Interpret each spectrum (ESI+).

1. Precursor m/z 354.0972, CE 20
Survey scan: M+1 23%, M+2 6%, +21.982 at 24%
354.0962 31 C16H20NO6S+ precursor
275.1428 13
274.1411 100 C16H20NO3+
189.0536 45 C11H9O3+
161.0589 17 C10H9O2+
152.1063 7 C9H14NO+
147.0430 15 C9H7O2+
143.0482 22 C10H7O+
123.0424 18 C7H7O2+
71.0834 7
57.0697 13 C4H9+
55.0524 12
45.0330 21 C2H5O+
41.0380 12 C3H5+
Identity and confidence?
C16H20NO6S+; most likely C16H19NO6S as [M+H]+. No structure assigned. RT = 14.3 min.
Structure candidates for C16H19NO6S [M+H]+, most likely first: 0.07 O=C(C=CC=Cc1ccc(O)c(OS(=O)(=O)O)c1)N1CCCCC1 (in silico); 0.04 O=C(C=CC=Cc1ccc(OS(=O)(=O)O)c(O)c1)N1CCCCC1 (in silico); 0.89 not listed

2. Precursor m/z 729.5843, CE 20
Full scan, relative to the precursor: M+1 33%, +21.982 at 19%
729.5851 14
647.2820 5
638.9236 3
546.0967 3
545.4503 3
376.0774 3
290.0813 5
204.0903 3
185.0762 10
184.0717 100 C5H15NO4P+
126.0026 3
86.0932 6
60.0796 7 C3H10N+
60.0441 4
Best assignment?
sphingomyelin; SM 36:2;O2; C41H81N2O6P; [M+H]+. RT = 14.1 min

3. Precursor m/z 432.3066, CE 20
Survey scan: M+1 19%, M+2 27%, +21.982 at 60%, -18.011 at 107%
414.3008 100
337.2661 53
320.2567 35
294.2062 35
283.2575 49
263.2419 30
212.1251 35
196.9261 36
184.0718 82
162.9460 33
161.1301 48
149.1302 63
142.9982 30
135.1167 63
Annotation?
Unassigned. RT = 14.2 min

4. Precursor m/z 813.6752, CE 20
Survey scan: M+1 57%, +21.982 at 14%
813.6760 20 C47H94N2O6P+ precursor
811.5969 2
638.6364 1
186.0790 1
185.0751 5
184.0714 100 C5H15NO4P+
146.9793 2
124.9996 5 C2H6O4P+
What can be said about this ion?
Lipid SM 42:2;O2 (C47H93N2O6P, [M+H]+); chains and positions are not fixed. RT = 14.2 min

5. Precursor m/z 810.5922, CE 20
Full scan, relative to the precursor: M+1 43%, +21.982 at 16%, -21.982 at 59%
810.5945 9 C46H85NO8P+ precursor
808.5764 7
784.5629 2
746.6824 2
627.5802 2
626.5783 4
625.5100 2
185.0754 3
184.0716 100 C5H15NO4P+
166.0630 2
146.9806 8
124.9983 7 C2H6O4P+
86.0967 2
60.0792 2
What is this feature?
C46H85NO8P+; most likely C46H84NO8P as [M+H]+. No structure assigned. Class: Glycerophospholipids. RT = 14.2 min

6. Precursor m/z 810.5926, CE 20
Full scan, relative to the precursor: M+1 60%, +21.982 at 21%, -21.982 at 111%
810.5906 10 C46H85NO8P+ precursor
808.5776 5
749.4990 4
627.5847 2
626.5775 5
304.0296 2
185.0756 2
184.0717 100 C5H15NO4P+
166.0613 2
147.9845 2
124.9996 3
86.0953 2
69.0767 2
67.0539 3
Annotation?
Fragments are those of a phosphatidylcholine. Mass fits PC 38:4, C46H84NO8P, as [M+H]+. RT = 14.2 min

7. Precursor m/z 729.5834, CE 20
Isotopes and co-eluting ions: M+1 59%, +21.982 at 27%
729.5828 16 C41H82N2O6P+ precursor
727.5590 5
605.4679 3
604.5998 8 C40H78NO2+
573.7150 3
568.7875 4
366.1368 3
274.0927 4
264.2644 6
219.2113 3
204.0813 3
184.0721 100 C5H15NO4P+
128.0344 3
124.9982 17
Best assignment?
sphingomyelin; SM 36:2;O2; C41H81N2O6P; [M+H]+. RT = 14.2 min

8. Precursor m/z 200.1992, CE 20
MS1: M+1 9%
200.2001 65 C12H26NO+ precursor
88.0757 100 C4H10NO+
67.0543 43 C5H7+
65.0614 7
57.9342 21
57.0698 67 C4H9+
55.0552 37
45.0332 43 C2H5O+
43.0559 32
Identity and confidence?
C12H26NO+; most likely C12H25NO as [M+H]+. No structure assigned. RT = 14.3 min.
Structure candidates for C12H25NO [M+H]+, most likely first: 0.41 Dodecanamide, CCCCCCCCCCCC(N)=O; 0.59 not listed

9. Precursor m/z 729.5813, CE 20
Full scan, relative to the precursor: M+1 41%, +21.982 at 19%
729.5847 13 C41H82N2O6P+ precursor
727.5662 8
727.5281 5
589.5172 4
544.4893 3
354.8421 3
338.2759 3
314.2740 4
265.2754 3
184.0717 100 C5H15NO4P+
144.0644 5 C6H10NO3+
124.0394 3
98.9822 4
86.0952 4 C5H12N+
Annotation?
[M+H]+ of SM 36:2;O2, C41H81N2O6P (rule-based lipid annotation). RT = 14.1 min

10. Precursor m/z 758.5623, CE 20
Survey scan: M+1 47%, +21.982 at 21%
758.5618 34 C42H81NO8P+ precursor
315.1915 1
313.2722 1
186.0744 2
185.0744 7
184.8864 1
184.0716 100 C5H15NO4P+
163.0165 2
151.0367 2
135.1168 1
124.9992 6 C2H6O4P+
104.1072 2
60.0807 1
44.0493 1
What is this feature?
phosphatidylcholine; PC 34:2; C42H80NO8P; [M+H]+. RT = 14.1 min

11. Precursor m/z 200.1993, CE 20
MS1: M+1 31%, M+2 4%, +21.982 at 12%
200.1975 16 C12H26NO+ precursor
173.1759 15
88.0755 31 C4H10NO+
86.0598 22 C4H8NO+
74.0608 19
70.0640 18 C4H8N+
69.0326 16 C4H5O+
67.0532 15 C5H7+
60.0842 18
58.0538 6
57.0693 100 C4H9+
55.0532 13 C4H7+
43.0541 82 C3H7+
41.0376 40 C3H5+
Which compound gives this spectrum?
C12H26NO+; most likely C12H25NO as [M+H]+. No structure assigned. Class: Fatty Acyls. RT = 14.3 min.
Structure candidates for C12H25NO [M+H]+, most likely first: 0.30 Dodecanamide, CCCCCCCCCCCC(N)=O; 0.70 not listed

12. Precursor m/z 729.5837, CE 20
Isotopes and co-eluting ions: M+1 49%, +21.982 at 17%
729.5878 17 C41H82N2O6P+ precursor
727.5694 5
640.3893 2
587.5814 3
296.1417 2
265.2679 3
243.0947 2
204.0828 6
186.0810 2
185.0753 5
184.0717 100 C5H15NO4P+
139.0366 3
126.0549 2
60.0797 6 C3H10N+
Annotation?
[M+H]+ of SM 36:2;O2, C41H81N2O6P (rule-based lipid annotation). RT = 14.2 min

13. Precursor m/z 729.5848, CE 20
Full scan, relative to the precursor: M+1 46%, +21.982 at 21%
729.5814 13 C41H82N2O6P+ precursor
727.9950 5
727.5558 4
392.2892 4
339.2901 3
296.1237 4
292.1047 3
264.2672 3
204.0831 9
186.0709 4
185.0746 3
184.0717 100 C5H15NO4P+
126.0522 3
98.9852 3
Identity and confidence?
sphingomyelin; SM 36:2;O2; C41H81N2O6P; [M+H]+. RT = 14.1 min

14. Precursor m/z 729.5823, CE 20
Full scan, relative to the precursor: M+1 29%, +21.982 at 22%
729.5831 30 C41H82N2O6P+ precursor
727.5651 7
544.5023 6
529.5127 4
316.7788 11
308.0963 5
290.0843 8
254.0642 5
204.0836 5
186.0765 9
185.0762 10
184.0717 100 C5H15NO4P+
146.9801 5
109.1001 6 C8H13+
What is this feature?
Lipid SM 36:2;O2 (C41H81N2O6P, [M+H]+); chains and positions are not fixed. RT = 14.2 min

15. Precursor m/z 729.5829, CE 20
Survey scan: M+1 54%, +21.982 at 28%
729.5872 11 C41H82N2O6P+ precursor
605.5895 3
587.9507 3
522.5115 7
290.0865 4
264.2661 3
190.0052 4
186.0808 3
185.0750 5
184.0717 100 C5H15NO4P+
169.0667 3
166.0610 3
124.9978 6 C4HN2O3+
104.1049 6
Best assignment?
sphingomyelin; SM 36:2;O2; C41H81N2O6P; [M+H]+. Only the total of carbons and double bonds is known. RT = 14.2 min

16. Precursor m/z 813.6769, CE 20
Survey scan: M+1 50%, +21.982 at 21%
813.6776 22 C47H94N2O6P+ precursor
811.6585 2
811.5951 1
543.3083 1
332.1737 1
297.9577 1
185.0744 7
184.0715 100 C5H15NO4P+
167.0552 1
163.1451 1
124.9983 4
86.0960 2
60.0807 3
Identity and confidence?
Level 3: SM 42:2;O2 | C47H93N2O6P | [M+H]+. RT = 14.2 min

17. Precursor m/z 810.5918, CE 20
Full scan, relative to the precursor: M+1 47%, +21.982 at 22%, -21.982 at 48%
810.5947 6 C46H85NO8P+ precursor
808.5789 7
751.5297 2
750.5772 2
626.5799 2
604.5405 3
223.1243 2
185.0751 4
184.0718 100 C5H15NO4P+
146.9822 2
124.9982 4 C2H6O4P+
104.1054 2
60.0810 5 C3H10N+
57.0689 2
What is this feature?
Fragments are those of a phosphatidylcholine. Mass fits PC 38:4, C46H84NO8P, as [M+H]+. RT = 14.2 min

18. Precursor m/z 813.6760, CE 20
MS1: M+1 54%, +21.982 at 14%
813.6767 23 C47H94N2O6P+ precursor
811.6630 1
811.5911 2
752.6141 1
631.5605 1
627.5241 1
185.0739 3
184.0721 100 C5H15NO4P+
159.1153 1
124.9976 2
123.1148 1
86.0960 1
Identity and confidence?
[M+H]+ of SM 42:2;O2, C47H93N2O6P (rule-based lipid annotation). RT = 14.3 min

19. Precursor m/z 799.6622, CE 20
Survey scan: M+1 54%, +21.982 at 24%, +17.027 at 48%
799.6636 24 C46H92N2O6P+ precursor
783.5696 9
782.5610 10
781.5509 9
780.5480 18
473.1614 7
366.1407 7
340.0217 7
184.0727 100 C5H15NO4P+
172.9902 7
163.0128 9
125.0003 8
120.9670 7 C2H2O4P+
86.0949 16 C5H12N+
What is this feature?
Fragments are those of a sphingomyelin. Mass fits SM 41:2;O2, C46H91N2O6P, as [M+H]+. RT = 14.1 min

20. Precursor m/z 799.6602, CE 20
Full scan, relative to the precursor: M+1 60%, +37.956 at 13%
799.6590 13 C46H92N2O6P+ precursor
797.6356 5
782.5646 5
781.5447 6
780.5465 8
622.6041 4
613.4798 5
415.0132 5
329.1445 4
185.0760 5
184.0717 100 C5H15NO4P+
162.9532 5 C2N2O5P+
151.1442 5
124.9984 6 C2H6O4P+
What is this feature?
[M+H]+ of SM 41:2;O2, C46H91N2O6P (rule-based lipid annotation). RT = 14.1 min

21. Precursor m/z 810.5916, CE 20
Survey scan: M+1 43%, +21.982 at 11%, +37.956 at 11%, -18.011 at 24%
810.5854 6 C46H85NO8P+ precursor
808.6307 2
808.5787 5
626.5775 3
625.5016 2
624.2534 1
526.3264 2
496.3650 2
478.3304 1
264.2671 2
185.0747 2
184.0714 100 C5H15NO4P+
170.9757 1
146.9790 3
Which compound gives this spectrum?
C46H85NO8P+; most likely C46H84NO8P as [M+H]+. No structure assigned. RT = 14.0 min

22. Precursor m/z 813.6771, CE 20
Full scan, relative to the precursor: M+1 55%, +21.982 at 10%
813.6779 19 C47H94N2O6P+ precursor
811.6585 1
793.6646 1
590.0626 1
243.9924 1
186.0788 1
185.0748 8
184.0718 100 C5H15NO4P+
146.9803 1
124.9981 3
104.1068 1
60.0808 1
45.0322 1
Identity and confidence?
[M+H]+ of SM 42:2;O2, C47H93N2O6P (rule-based lipid annotation). RT = 14.0 min

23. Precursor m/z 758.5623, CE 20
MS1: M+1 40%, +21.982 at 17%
758.5612 23 C42H81NO8P+ precursor
185.0749 6
184.0716 100 C5H15NO4P+
166.0604 2
124.9987 7 C2H6O4P+
86.0955 2
60.0801 2
Best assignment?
Lipid: PC 34:2 (C42H80NO8P, [M+H]+). Only the total of carbons and double bonds is known. RT = 14.1 min

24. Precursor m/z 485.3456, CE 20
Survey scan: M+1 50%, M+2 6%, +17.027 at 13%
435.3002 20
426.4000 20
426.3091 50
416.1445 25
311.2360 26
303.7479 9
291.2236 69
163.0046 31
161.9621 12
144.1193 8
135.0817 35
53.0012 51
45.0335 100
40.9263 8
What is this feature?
Unknown. RT = 14.2 min

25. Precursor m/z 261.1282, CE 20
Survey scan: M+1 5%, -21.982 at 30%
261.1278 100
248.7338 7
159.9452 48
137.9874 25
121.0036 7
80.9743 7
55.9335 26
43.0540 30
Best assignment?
No confident match or formula. RT = 14.3 min

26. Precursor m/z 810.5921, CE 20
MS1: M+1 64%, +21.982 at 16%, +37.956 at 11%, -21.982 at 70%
810.5868 5 C46H85NO8P+ precursor
808.5792 5
751.5756 3
750.5731 2
637.4689 2
627.5836 1
627.5281 2
216.9205 2
185.0914 2
185.0684 2
184.0721 100 C5H15NO4P+
146.9796 6
124.9991 5 C2H6O4P+
86.0960 2
Annotation?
C46H85NO8P+; most likely C46H84NO8P as [M+H]+. No structure assigned. Class: Glycerophospholipids. RT = 14.1 min

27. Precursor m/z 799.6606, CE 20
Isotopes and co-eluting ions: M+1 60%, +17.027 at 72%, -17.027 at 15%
799.6655 15 C46H92N2O6P+ precursor
797.5460 9
782.5623 7
781.5474 4
780.5444 11
704.2394 4
699.0276 4
614.4736 5
407.2637 4 C19H40N2O5P+
264.2629 15
185.0772 16
184.0713 100 C5H15NO4P+
184.0300 4
124.9988 6 C2H6O4P+
Identity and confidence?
[M+H]+ of SM 41:2;O2, C46H91N2O6P (rule-based lipid annotation). RT = 14.0 min

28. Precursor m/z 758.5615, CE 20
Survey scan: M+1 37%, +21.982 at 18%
758.5633 37 C42H81NO8P+ precursor
185.0743 7
184.0718 100 C5H15NO4P+
166.0611 1
146.9812 1
124.9984 3
60.0842 1
Best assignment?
Level 3: PC 34:2 | C42H80NO8P | [M+H]+. Sum composition; the individual chains are not resolved. RT = 14.3 min

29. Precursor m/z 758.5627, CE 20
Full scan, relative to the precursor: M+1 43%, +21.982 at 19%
758.5637 24 C42H81NO8P+ precursor
274.0905 2
185.0759 3
184.0717 100 C5H15NO4P+
124.9986 1
60.0795 2
What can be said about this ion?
[M+H]+ of PC 34:2, C42H80NO8P (rule-based lipid annotation). RT = 14.1 min

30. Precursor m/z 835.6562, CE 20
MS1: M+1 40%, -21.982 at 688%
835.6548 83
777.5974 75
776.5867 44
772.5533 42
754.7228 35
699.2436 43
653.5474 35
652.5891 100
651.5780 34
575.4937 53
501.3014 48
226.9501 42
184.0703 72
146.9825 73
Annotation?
Unassigned. RT = 14.2 min

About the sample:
Organism or sample type: Homo sapiens
Mass spectrometer: Bruker TIMS tof MS
Extract: FASP residue (concentrate)
Material: urine
Sample: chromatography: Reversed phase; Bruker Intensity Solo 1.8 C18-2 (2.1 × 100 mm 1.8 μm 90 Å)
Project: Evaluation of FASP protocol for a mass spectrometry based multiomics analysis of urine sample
